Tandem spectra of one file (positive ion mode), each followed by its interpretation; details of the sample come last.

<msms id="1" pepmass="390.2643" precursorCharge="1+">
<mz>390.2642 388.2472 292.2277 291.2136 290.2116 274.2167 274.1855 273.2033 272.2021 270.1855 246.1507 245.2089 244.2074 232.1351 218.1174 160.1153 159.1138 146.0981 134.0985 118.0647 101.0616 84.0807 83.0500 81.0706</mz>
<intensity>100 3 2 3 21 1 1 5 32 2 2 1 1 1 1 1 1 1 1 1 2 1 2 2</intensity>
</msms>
Composition C23H36NO4+; not identified further. (p = 0.91). It comes off at 4.5 min.
Fragment ions: 81.0706 C6H9+; 83.0500 C5H7O+; 244.2074 C17H26N+; 246.1507 C15H20NO2+; 270.1855 C18H24NO+; 272.2021 C18H26NO+; 290.2116 C18H28NO2+; 292.2277 C18H30NO2+ loss of C5H6O2; 390.2642 C23H36NO4+ (precursor)

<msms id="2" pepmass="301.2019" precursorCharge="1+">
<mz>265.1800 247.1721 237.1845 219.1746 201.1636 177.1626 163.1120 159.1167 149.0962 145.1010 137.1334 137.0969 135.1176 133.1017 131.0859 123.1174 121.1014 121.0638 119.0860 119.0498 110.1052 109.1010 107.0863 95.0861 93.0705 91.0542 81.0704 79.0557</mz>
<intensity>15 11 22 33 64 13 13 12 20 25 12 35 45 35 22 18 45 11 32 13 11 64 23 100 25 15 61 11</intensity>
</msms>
Likely formula C16H28O5 ([M+H]+, ion C16H29O5+). (p = 0.98). It comes off at 4.9 min.
Fragment ions: 81.0704 C6H9+; 91.0542 C7H7+; 93.0705 C7H9+; 95.0861 C7H11+; 107.0863 C8H11+; 109.1010 C8H13+; 119.0498 C8H7O+; 119.0860 C9H11+; 121.1014 C9H13+; 123.1174 C9H15+; 131.0859 C10H11+; 133.1017 C10H13+; 135.1176 C10H15+; 137.0969 C9H13O+; 137.1334 C10H17+; 145.1010 C11H13+; 149.0962 C10H13O+; 159.1167 C12H15+; 163.1120 C11H15O+; 201.1636 C15H21+; 219.1746 C15H23O+ loss of CH6O4; 265.1800 C16H25O3+ loss of 2 H2O

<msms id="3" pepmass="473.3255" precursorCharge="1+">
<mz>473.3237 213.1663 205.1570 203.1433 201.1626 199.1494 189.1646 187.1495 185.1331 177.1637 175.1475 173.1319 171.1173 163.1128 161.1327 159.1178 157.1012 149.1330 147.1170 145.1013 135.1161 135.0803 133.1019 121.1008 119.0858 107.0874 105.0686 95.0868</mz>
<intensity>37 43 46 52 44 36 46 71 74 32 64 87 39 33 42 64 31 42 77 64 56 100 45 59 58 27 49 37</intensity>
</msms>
Composition C29H45O5+; not identified further. (p = 1.00). It comes off at 4.9 min.
Fragment ions: 95.0868 C7H11+; 119.0858 C9H11+; 121.1008 C9H13+; 133.1019 C10H13+; 135.0803 C9H11O+; 145.1013 C11H13+; 147.1170 C11H15+; 149.1330 C11H17+; 157.1012 C12H13+; 159.1178 C12H15+; 161.1327 C12H17+; 163.1128 C11H15O+; 171.1173 C13H15+; 177.1637 C13H21+; 185.1331 C14H17+; 187.1495 C14H19+; 189.1646 C14H21+; 199.1494 C15H19+; 203.1433 C14H19O+; 473.3237 C29H45O5+ (precursor)

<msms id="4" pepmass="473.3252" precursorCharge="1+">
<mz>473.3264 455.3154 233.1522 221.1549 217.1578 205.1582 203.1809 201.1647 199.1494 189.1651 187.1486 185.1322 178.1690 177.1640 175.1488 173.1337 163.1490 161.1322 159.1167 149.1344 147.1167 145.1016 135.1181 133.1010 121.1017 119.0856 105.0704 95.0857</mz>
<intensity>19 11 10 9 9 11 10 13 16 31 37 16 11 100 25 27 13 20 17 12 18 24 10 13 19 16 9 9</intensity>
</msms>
Composition C29H45O5+; not identified further. (p = 0.95). It comes off at 5.0 min.
Fragment ions: 95.0857 C7H11+; 105.0704 C8H9+; 119.0856 C9H11+; 121.1017 C9H13+; 133.1010 C10H13+; 135.1181 C10H15+; 145.1016 C11H13+; 147.1167 C11H15+; 159.1167 C12H15+; 161.1322 C12H17+; 163.1490 C12H19+; 173.1337 C13H17+; 175.1488 C13H19+; 177.1640 C13H21+; 187.1486 C14H19+; 189.1651 C14H21+; 199.1494 C15H19+; 201.1647 C15H21+; 203.1809 C15H23+; 221.1549 C14H21O2+; 455.3154 C29H43O4+ loss of H2O; 473.3264 C29H45O5+ (precursor)

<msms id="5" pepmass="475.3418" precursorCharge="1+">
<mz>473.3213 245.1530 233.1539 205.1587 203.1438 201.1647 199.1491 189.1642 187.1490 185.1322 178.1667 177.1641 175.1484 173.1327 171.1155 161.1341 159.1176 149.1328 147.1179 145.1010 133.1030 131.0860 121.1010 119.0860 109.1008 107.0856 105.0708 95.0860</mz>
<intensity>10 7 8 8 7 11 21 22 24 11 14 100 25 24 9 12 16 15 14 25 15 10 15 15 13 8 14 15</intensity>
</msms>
Likely formula C29H46O5 ([M+H]+, ion C29H47O5+). (p = 0.92). It comes off at 5.0 min.
Fragment ions: 95.0860 C7H11+; 105.0708 C8H9+; 107.0856 C8H11+; 109.1008 C8H13+; 119.0860 C9H11+; 121.1010 C9H13+; 131.0860 C10H11+; 145.1010 C11H13+; 147.1179 C11H15+; 149.1328 C11H17+; 159.1176 C12H15+; 161.1341 C12H17+; 173.1327 C13H17+; 175.1484 C13H19+; 177.1641 C13H21+; 187.1490 C14H19+; 189.1642 C14H21+; 199.1491 C15H19+; 201.1647 C15H21+; 203.1438 C14H19O+; 205.1587 C14H21O+; 233.1539 C15H21O2+

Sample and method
Organism: Ceratotherium simum simum
Instrument: maXis
Preparation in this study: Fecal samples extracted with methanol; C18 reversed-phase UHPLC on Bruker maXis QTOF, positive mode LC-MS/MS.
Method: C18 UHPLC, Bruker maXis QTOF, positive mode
Material: feces
Extract: methanol
Dataset: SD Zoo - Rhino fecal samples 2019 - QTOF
Keywords: rhino, transition, fecal metabolome
Accession: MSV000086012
